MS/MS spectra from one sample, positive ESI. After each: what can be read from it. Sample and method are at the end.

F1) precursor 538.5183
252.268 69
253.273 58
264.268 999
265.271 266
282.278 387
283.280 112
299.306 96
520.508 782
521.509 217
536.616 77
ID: ceramide; Cer 18:1;O2/16:0; C34H67NO3; [M+H]+. RT = 9.9 min.
Peaks: 252.268 C17H34N+; 264.268 C18H34N+; 282.278 C18H36NO+; 520.508 C34H66NO2+ (H2O lost)

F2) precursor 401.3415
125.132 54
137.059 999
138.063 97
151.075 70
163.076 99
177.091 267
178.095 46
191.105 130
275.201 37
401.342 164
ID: The ion is C27H45O2+. Class: Prenol lipids. (p = 0.99). RT = 7.5 min.
Structure candidates for C27H44O2 [M+H]+, most likely first: CC(=CCCC1(C)CCc2cc(O)cc(C)c2O1)CCCC(C)CCCC(C)C 30%; something else 70%
Peaks: 125.132 C9H17+; 137.059 C8H9O2+; 151.075 C9H11O2+; 163.076 C10H11O2+; 177.091 C11H13O2+; 191.105 C12H15O2+; 401.342 C27H45O2+ (precursor)

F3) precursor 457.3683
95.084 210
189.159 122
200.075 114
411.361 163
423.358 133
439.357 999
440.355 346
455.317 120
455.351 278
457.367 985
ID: The ion is C30H49O3+. (p = 0.99). RT = 8.1 min.
Peaks: 95.084 C7H11+; 411.361 C29H47O+ (CH2O2 lost); 439.357 C30H47O2+ (H2O lost); 457.367 C30H49O3+ (precursor)

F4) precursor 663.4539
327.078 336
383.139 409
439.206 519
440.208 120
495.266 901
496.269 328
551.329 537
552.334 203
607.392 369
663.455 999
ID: Tris(2,4-di-tert-butylphenyl)phosphate, C42H63O4P, [M+H]+, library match (level 2). SMILES CC(C)(C)c1ccc(OP(=O)(Oc2ccc(C(C)(C)C)cc2C(C)(C)C)Oc2ccc(C(C)(C)C)cc2C(C)(C)C)c(C(C)(C)C)c1. Compound class: Organic acids and derivatives / Organic phosphoric acids and derivatives. RT = 10.3 min.
Peaks: 383.139 C22H24O4P+; 495.266 C30H40O4P+; 551.329 C34H48O4P+; 607.392 C38H56O4P+ (C4H8 lost); 663.455 C42H64O4P+ (precursor)

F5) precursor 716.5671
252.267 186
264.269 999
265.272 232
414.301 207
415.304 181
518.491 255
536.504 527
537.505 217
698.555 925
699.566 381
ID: Ion C40H78NO9+, likely [M+H]+ of C40H77NO9; structure open. Class: Sphingolipids. (p = 0.95). RT = 8.8 min.
Peaks: 252.267 C17H34N+; 264.269 C18H34N+; 415.304 C23H43O6+; 518.491 C34H64NO2+; 536.504 C34H66NO3+; 698.555 C40H76NO8+ (H2O lost)

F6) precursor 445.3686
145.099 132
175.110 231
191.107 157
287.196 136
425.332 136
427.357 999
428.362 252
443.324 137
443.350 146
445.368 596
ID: The ion is C29H49O3+. (p = 0.91). RT = 7.5 min.
Peaks: 175.110 C12H15O+; 191.107 C12H15O2+; 427.357 C29H47O2+ (H2O lost); 445.368 C29H49O3+ (precursor)

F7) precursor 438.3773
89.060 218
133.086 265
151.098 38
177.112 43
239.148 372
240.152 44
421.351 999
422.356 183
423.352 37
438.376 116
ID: Ion C23H52NO6+, likely [M+NH4]+ of C23H48O6; structure open. Class: Organooxygen compounds. (p = 0.96). RT = 6.8 min.
Structure candidates for C23H48O6 [M+NH4]+, most likely first: 2-[2-[2-[2-(2-tridecoxyethoxy)ethoxy]ethoxy]ethoxy]ethanol, CCCCCCCCCCCCCOCCOCCOCCOCCOCCO 37%; CCCCCCCCCCC(C)COCCOCCOCCOCCOCCO (in silico) 3%; something else 60%
Peaks: 239.148 C10H23O6+; 421.351 C23H49O6+ (NH3 lost); 438.376 C23H52NO6+ (precursor)

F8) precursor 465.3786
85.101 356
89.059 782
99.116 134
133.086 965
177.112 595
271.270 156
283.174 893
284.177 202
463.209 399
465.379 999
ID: Ion C25H53O7+, likely [M+H]+ of C25H52O7; structure open. (p = 0.96). RT = 6.8 min.
Structure candidates for C25H52O7 [M+H]+, most likely first: CCCCCCCCCCCCCOCCOCCOCCOCCOCCOCCO 34%; CC(C)CCCCCCCCCCOCCOCCOCCOCCOCCOCCO 13%; something else 53%
Peaks: 85.101 C6H13+; 99.116 C7H15+; 283.174 C12H27O7+; 465.379 C25H53O7+ (precursor)

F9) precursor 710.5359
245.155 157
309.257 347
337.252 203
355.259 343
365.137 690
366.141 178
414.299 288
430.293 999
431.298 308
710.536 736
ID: Ion C44H72NO6+, likely [M+H]+ of C44H71NO6; structure open. Class: Steroids and steroid derivatives. (p = 0.96). RT = 8.9 min.
Structure candidates for C44H71NO6 [M+H]+, most likely first: CCCCCC=CCC=CCCCCCCCC(=O)OC1CCC2(C)C(CCC3C2CC(=O)C2(C)C(C(C)CCC(=O)NCC(=O)O)CCC32)C1 (in silico) 17%; something else 83%
Peaks: 309.257 C23H33+; 337.252 C24H33O+; 355.259 C24H35O2+; 365.137 C22H21O5+; 414.299 C26H40NO3+; 430.293 C26H40NO4+; 710.536 C44H72NO6+ (precursor)

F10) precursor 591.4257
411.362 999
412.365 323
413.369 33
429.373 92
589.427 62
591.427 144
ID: Ion C35H59O7+, likely [M+H]+ of C35H58O7; structure open. (p = 0.95). RT = 7.1 min.
Structure candidates for C35H58O7 [M+H]+, most likely first: CCC(CCC(C)C1CCC2C3C(=O)C=C4CC(OC5OC(CO)C(O)C(O)C5O)CCC4(C)C3CCC12C)C(C)C 47%; something else 53%
Peaks: 411.362 C29H47O+; 429.373 C29H49O2+; 591.427 C35H59O7+ (precursor)

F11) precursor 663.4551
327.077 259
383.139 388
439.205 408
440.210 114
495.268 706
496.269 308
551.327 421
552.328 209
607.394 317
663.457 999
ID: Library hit: Tris(2,4-di-tert-butylphenyl)phosphate; C42H63O4P; [M+H]+; CC(C)(C)c1ccc(OP(=O)(Oc2ccc(C(C)(C)C)cc2C(C)(C)C)Oc2ccc(C(C)(C)C)cc2C(C)(C)C)c(C(C)(C)C)c1. (Organic acids and derivatives > Organic phosphoric acids and derivatives). RT = 10.3 min.
Peaks: 383.139 C22H24O4P+; 495.268 C30H40O4P+; 551.327 C34H48O4P+; 607.394 C38H56O4P+ (C4H8 lost); 663.457 C42H64O4P+ (precursor)

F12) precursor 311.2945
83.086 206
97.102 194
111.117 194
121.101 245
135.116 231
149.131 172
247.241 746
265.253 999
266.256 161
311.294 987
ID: Ion C20H39O2+, likely [M+H]+ of C20H38O2; structure open. Class: Fatty Acyls. (p = 0.98). RT = 7.6 min.
Peaks: 83.086 C6H11+; 97.102 C7H13+; 111.117 C8H15+; 121.101 C9H13+; 135.116 C10H15+; 247.241 C18H31+ (C2H8O2 lost); 265.253 C18H33O+ (C2H6O lost); 311.294 C20H39O2+ (precursor)

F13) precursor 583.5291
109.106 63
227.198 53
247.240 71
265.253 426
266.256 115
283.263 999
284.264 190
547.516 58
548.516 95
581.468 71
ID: Ion C36H71O5+, likely [M+H]+ of C36H70O5; structure open. Class: Fatty Acyls. (p = 0.94). RT = 9.5 min.
Structure candidates for C36H70O5 [M+H]+, most likely first: 12-(12-hydroxyoctadecanoyloxy)octadecanoic acid, CCCCCCC(O)CCCCCCCCCCC(=O)OC(CCCCCC)CCCCCCCCCCC(=O)O 13%; 12-(7-hydroxyoctadecanoyloxy)octadecanoic acid, CCCCCCCCCCCC(O)CCCCCC(=O)OC(CCCCCC)CCCCCCCCCCC(=O)O 6%; something else 81%
Peaks: 247.240 C18H31+; 265.253 C18H33O+; 283.263 C18H35O2+

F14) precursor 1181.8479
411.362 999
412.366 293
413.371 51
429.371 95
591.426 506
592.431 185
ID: The ion is C70H117O14+. Class: Steroids and steroid derivatives. (p = 0.92). RT = 7.1 min.
Peaks: 411.362 C29H47O+; 429.371 C29H49O2+

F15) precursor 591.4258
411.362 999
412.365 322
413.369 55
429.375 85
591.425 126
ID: Ion C35H59O7+, likely [M+H]+ of C35H58O7; structure open. (p = 0.95). RT = 7.2 min.
Structure candidates for C35H58O7 [M+H]+, most likely first: CCC(CCC(C)C1CCC2C3C(=O)C=C4CC(OC5OC(CO)C(O)C(O)C5O)CCC4(C)C3CCC12C)C(C)C 47%; something else 53%
Peaks: 411.362 C29H47O+; 591.425 C35H59O7+ (precursor)

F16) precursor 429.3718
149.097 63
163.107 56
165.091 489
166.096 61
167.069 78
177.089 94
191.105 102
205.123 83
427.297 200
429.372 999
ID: The ion is C29H49O2+. (p = 0.99). RT = 9.2 min.
Peaks: 149.097 C10H13O+; 165.091 C10H13O2+; 177.089 C11H13O2+; 191.105 C12H15O2+; 205.123 C13H17O2+; 429.372 C29H49O2+ (precursor)

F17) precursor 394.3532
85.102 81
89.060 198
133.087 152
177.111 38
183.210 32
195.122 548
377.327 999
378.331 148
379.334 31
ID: Ion C21H48NO5+, likely [M+NH4]+ of C21H44O5; structure open. Class: Organooxygen compounds. (p = 0.93). RT = 6.8 min.
Structure candidates for C21H44O5 [M+NH4]+, most likely first: 2-[2-[2-(2-tridecoxyethoxy)ethoxy]ethoxy]ethanol, CCCCCCCCCCCCCOCCOCCOCCOCCO 26%; 2-[2-[2-[2-(11-methyldodecoxy)ethoxy]ethoxy]ethoxy]ethanol, CC(C)CCCCCCCCCCOCCOCCOCCOCCO 3%; something else 71%
Peaks: 85.102 C6H13+; 195.122 C8H19O5+; 377.327 C21H45O5+ (NH3 lost)

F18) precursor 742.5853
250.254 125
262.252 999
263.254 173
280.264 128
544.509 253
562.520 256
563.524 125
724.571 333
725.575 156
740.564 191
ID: Ion C42H80NO9+, likely [M+H]+ of C42H79NO9; structure open. Class: Sphingolipids. (p = 0.97). RT = 9.0 min.
Peaks: 262.252 C18H32N+; 280.264 C18H34NO+; 544.509 C36H66NO2+; 562.520 C36H68NO3+; 724.571 C42H78NO8+ (H2O lost)

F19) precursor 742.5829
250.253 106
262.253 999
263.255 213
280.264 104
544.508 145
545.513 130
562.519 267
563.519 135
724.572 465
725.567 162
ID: The ion is C42H80NO9+. Class: Sphingolipids. (p = 0.99). RT = 9.1 min.
Peaks: 250.253 C17H32N+; 262.253 C18H32N+; 280.264 C18H34NO+; 544.508 C36H66NO2+; 545.513 C33H69O5+; 562.519 C36H68NO3+; 563.519 C40H67O+; 724.572 C42H78NO8+ (H2O lost)

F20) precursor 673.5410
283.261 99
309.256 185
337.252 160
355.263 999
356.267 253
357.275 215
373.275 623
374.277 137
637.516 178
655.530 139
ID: Ion C42H73O6+, likely [M+H]+ of C42H72O6; structure open. Class: Steroids and steroid derivatives. (p = 0.96). RT = 8.6 min.
Peaks: 283.261 C18H35O2+; 309.256 C23H33+; 337.252 C24H33O+; 355.263 C24H35O2+; 373.275 C24H37O3+; 637.516 C42H69O4+ (2 H2O lost); 655.530 C42H71O5+ (H2O lost)

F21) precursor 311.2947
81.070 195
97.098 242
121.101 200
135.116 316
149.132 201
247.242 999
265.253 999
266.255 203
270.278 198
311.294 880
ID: Ion C20H39O2+, likely [M+H]+ of C20H38O2; structure open. Class: Fatty Acyls. (p = 0.97). RT = 7.6 min.
Peaks: 81.070 C6H9+; 121.101 C9H13+; 135.116 C10H15+; 149.132 C11H17+; 247.242 C18H31+ (C2H8O2 lost); 265.253 C18H33O+ (C2H6O lost); 311.294 C20H39O2+ (precursor)

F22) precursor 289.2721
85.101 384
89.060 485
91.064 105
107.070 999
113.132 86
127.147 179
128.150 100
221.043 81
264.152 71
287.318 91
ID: Ion C17H37O3+, likely [M+H]+ of C17H36O3; structure open. (p = 0.95). RT = 6.9 min.
Structure candidates for C17H36O3 [M+H]+, most likely first: 2-(2-tridecoxyethoxy)ethanol, CCCCCCCCCCCCCOCCOCCO 39%; 2-[2-(11-methyldodecoxy)ethoxy]ethanol, CC(C)CCCCCCCCCCOCCOCCO 4%; something else 57%
Peaks: 85.101 C6H13+; 107.070 C4H11O3+; 113.132 C8H17+; 127.147 C9H19+

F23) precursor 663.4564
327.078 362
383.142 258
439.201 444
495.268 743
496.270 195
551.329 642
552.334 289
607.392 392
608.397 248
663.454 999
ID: Level 2: Tris(2,4-di-tert-butylphenyl)phosphate | C42H63O4P | [M+H]+ | CC(C)(C)c1ccc(OP(=O)(Oc2ccc(C(C)(C)C)cc2C(C)(C)C)Oc2ccc(C(C)(C)C)cc2C(C)(C)C)c(C(C)(C)C)c1 A positional isomer or stereoisomer could give the same spectrum. Class: Organic acids and derivatives > Organic phosphoric acids and derivatives. RT = 10.3 min.
Peaks: 383.142 C22H24O4P+; 439.201 C26H32O4P+; 551.329 C34H48O4P+; 607.392 C38H56O4P+ (C4H8 lost); 608.397 C38H57O4P+•; 663.454 C42H64O4P+ (precursor)

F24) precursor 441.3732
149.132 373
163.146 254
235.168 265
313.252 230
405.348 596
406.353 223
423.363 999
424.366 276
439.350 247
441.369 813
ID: The ion is C30H49O2+. (p = 0.99). RT = 7.5 min.
Peaks: 149.132 C11H17+; 235.168 C15H23O2+; 313.252 C22H33O+; 405.348 C30H45+ (2 H2O lost); 423.363 C30H47O+ (H2O lost); 441.369 C30H49O2+ (precursor)

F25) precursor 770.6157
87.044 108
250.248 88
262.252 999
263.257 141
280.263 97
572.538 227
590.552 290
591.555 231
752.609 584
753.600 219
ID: Ion C44H84NO9+, likely [M+H]+ of C44H83NO9; structure open. Class: Sphingolipids. (p = 0.98). RT = 9.7 min.
Peaks: 87.044 C4H7O2+; 262.252 C18H32N+; 280.263 C18H34NO+; 572.538 C38H70NO2+; 590.552 C38H72NO3+

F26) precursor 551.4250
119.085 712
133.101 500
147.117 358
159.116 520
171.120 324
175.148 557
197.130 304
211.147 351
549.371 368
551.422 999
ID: The ion is C40H55O+. Class: Prenol lipids. (p = 0.97). RT = 8.2 min.
Peaks: 119.085 C9H11+; 133.101 C10H13+; 147.117 C11H15+; 159.116 C12H15+; 175.148 C13H19+; 197.130 C15H17+; 211.147 C16H19+; 551.422 C40H55O+ (precursor)

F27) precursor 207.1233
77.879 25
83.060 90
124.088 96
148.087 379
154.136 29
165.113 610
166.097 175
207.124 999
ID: Ion C10H15N4O+, likely [M+H]+ of C10H14N4O; structure open. (p = 0.82). RT = 8.7 min.
Peaks: 83.060 C4H7N2+; 148.087 C8H10N3+ (C2H5NO lost); 165.113 C8H13N4+ (C2H2O lost); 166.097 C8H12N3O+ (C2H3N lost); 207.124 C10H15N4O+ (precursor)

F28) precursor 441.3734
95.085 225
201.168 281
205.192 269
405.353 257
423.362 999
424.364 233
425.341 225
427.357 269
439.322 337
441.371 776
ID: The ion is C30H49O2+. (p = 0.98). RT = 7.5 min.
Structure candidates, most likely first: soyasapogenol B, CC1(C)CC(O)C2(C)CCC3(C)C(=CCC4C5(C)CCC(O)C(C)(CO)C5CCC43C)C2C1 as [M+H-H2O]+ 10%; Soyaspongenol C, CC1(C)C=CC2(C)CCC3(C)C(=CCC4C5(C)CCC(O)C(C)(CO)C5CCC43C)C2C1 as [M+H]+ 6%; 4,4-dimethyl-14a-formyl-5a-cholesta-8,24-dien-3b-ol, CC(C)=CCCC(C)C1CCC2(C=O)C3=C(CCC12C)C1(C)CCC(O)C(C)(C)C1CC3 as [M+H]+ 4%; something else 80%
Peaks: 95.085 C7H11+; 405.353 C30H45+ (2 H2O lost); 423.362 C30H47O+ (H2O lost); 425.341 C29H45O2+ (CH4 lost); 427.357 C29H47O2+ (CH2 lost); 441.371 C30H49O2+ (precursor)

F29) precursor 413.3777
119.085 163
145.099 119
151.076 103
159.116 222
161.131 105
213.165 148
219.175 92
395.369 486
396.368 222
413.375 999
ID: The ion is C29H49O+. Class: Steroids and steroid derivatives. (p = 1.00). RT = 7.8 min.
Structure candidates for C29H48O [M+H]+, most likely first: CCC(C=CC(C)C1CCC2C3CC=C4CCCC(O)C4(C)C3CCC12C)C(C)C 19%; CCC(C)(C=CC(C)C1CCC2C3CC=C4CC(O)CCC4(C)C3CCC12C)CC 5%; something else 76%
Peaks: 119.085 C9H11+; 159.116 C12H15+; 161.131 C12H17+; 395.369 C29H47+ (H2O lost); 413.375 C29H49O+ (precursor)

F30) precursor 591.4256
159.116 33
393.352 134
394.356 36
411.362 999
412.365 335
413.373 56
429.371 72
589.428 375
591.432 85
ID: Ion C35H59O7+, likely [M+H]+ of C35H58O7; structure open. (p = 0.93). RT = 7.1 min.
Structure candidates for C35H58O7 [M+H]+, most likely first: CCC(CCC(C)C1CCC2C3C(=O)C=C4CC(OC5OC(CO)C(O)C(O)C5O)CCC4(C)C3CCC12C)C(C)C 47%; something else 53%
Peaks: 393.352 C29H45+; 411.362 C29H47O+; 429.371 C29H49O2+

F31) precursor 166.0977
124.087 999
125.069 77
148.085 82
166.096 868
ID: Ion C8H12N3O+, likely [M+H]+ of C8H11N3O; structure open. Class: Organonitrogen compounds. (p = 0.99). RT = 11.0 min.
Structure candidates for C8H11N3O [M+H]+, most likely first: N-(4,6-dimethylpyrimidin-2-yl)acetamide, CC(=O)Nc1nc(C)cc(C)n1 5%; N-(2,5-dimethylpyrimidin-4-yl)acetamide, CC(=O)Nc1nc(C)ncc1C (in silico) 5%; something else 90%
Peaks: 124.087 C6H10N3+ (C2H2O lost); 166.096 C8H12N3O+ (precursor)

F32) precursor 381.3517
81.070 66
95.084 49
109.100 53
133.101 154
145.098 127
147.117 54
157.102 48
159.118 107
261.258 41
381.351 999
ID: The ion is C28H45+. Class: Steroids and steroid derivatives. (p = 0.97). RT = 8.1 min.
Peaks: 81.070 C6H9+; 109.100 C8H13+; 133.101 C10H13+; 147.117 C11H15+; 157.102 C12H13+; 261.258 C19H33+; 381.351 C28H45+ (precursor)

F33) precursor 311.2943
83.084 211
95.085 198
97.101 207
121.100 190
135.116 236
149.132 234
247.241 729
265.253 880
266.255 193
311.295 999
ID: [M+H]+ of FA 18:1 ethyl ester, C20H38O2; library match, given at the level the spectrum supports. The chain is known only by its carbons and double bonds. Belongs to fatty acid ester. RT = 7.6 min.
Peaks: 83.084 C6H11+; 95.085 C7H11+; 97.101 C7H13+; 121.100 C9H13+; 135.116 C10H15+; 149.132 C11H17+; 247.241 C18H31+ (C2H8O2 lost); 265.253 C18H33O+ (C2H6O lost); 311.295 C20H39O2+ (precursor)

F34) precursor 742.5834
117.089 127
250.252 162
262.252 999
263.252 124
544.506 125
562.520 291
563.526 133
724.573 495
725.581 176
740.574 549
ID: Ion C42H80NO9+, likely [M+H]+ of C42H79NO9; structure open. Class: Sphingolipids. (p = 0.97). RT = 9.1 min.
Peaks: 250.252 C17H32N+; 262.252 C18H32N+; 544.506 C36H66NO2+; 562.520 C36H68NO3+; 724.573 C42H78NO8+ (H2O lost); 725.581 C42H79NO8+•

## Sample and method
Organism or sample type: Homo sapiens
MS platform: maXis
Study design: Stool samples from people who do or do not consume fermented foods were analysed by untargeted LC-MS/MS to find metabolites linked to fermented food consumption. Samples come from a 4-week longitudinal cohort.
Run details: material: feces
Dataset: Danone fermentation study
Accession: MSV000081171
